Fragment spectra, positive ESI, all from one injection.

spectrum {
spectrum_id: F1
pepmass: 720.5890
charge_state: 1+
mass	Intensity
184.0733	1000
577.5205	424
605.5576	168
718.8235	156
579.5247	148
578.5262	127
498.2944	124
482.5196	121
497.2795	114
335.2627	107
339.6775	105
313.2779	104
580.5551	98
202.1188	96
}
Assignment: [M+H]+ of PC O-32:0, C40H82NO7P (rule-based lipid annotation). Sum composition; the individual chains are not resolved. Eluted at 11.5 min.
Fragment ions: 577.5205 = C37H69O4+; 313.2779 = C22H35N+•; 184.0733 = C5H15NO4P+

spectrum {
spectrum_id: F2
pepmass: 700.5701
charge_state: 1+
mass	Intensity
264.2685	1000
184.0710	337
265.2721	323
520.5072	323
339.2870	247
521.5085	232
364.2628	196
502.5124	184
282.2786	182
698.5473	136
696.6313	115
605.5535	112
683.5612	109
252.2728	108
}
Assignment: Fragments are those of a hexosylceramide. Mass fits HexCer 18:1;O2/16:0, C40H77NO8, as [M+H]+. Double-bond positions are not determined. Eluted at 11.1 min.
Fragment ions: 605.5535 = C39H73O4+ (CH5NO4 lost); 521.5085 = C38H65+; 520.5072 = C34H66NO2+; 364.2628 = C25H34NO+; 339.2870 = C21H39O3+; 282.2786 = C18H36NO+; 264.2685 = C18H34N+

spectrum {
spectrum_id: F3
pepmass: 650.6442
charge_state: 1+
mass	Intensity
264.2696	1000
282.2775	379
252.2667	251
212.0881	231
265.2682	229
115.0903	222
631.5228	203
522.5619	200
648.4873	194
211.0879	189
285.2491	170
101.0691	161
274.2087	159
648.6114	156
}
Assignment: Head-group and chain ions give ceramide: Cer 18:1;O2/24:0, C42H83NO3, [M+H]+. Eluted at 11.5 min.
Fragment ions: 522.5619 = C35H72NO+; 282.2775 = C18H36NO+; 264.2696 = C18H34N+; 252.2667 = C17H34N+

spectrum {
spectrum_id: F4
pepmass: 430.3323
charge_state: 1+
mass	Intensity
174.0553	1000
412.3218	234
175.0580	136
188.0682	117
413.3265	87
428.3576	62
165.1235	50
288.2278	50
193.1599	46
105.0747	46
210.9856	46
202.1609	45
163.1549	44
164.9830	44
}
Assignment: The ion is C27H44NO3+. (p = 0.96). Eluted at 10.3 min.
Fragment ions: 412.3218 = C27H42NO2+ (H2O lost); 174.0553 = C10H8NO2+

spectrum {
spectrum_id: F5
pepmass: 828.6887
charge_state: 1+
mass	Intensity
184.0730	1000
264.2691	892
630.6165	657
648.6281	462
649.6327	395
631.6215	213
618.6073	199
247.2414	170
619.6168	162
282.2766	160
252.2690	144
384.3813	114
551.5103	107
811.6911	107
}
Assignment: Level 3: PC O-40:2 | C48H94NO7P | [M+H]+. Eluted at 11.2 min.
Fragment ions: 648.6281 = C42H82NO3+; 630.6165 = C42H80NO2+; 619.6168 = C45H79+; 384.3813 = C24H50NO2+; 264.2691 = C18H34N+; 252.2690 = C17H34N+; 247.2414 = C18H31+; 184.0730 = C5H15NO4P+

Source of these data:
Source given for the study: Pseudomonas aeruginosa group
Instrument: maXis
Study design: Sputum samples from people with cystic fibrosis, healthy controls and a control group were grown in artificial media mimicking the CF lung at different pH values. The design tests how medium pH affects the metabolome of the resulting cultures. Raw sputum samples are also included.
Run details: health: cystic fibrosis; material: sputum culture in artificial CF medium; setting: pH 5
Study: WinCF pH Experiments
Keywords: cystic fibrosis
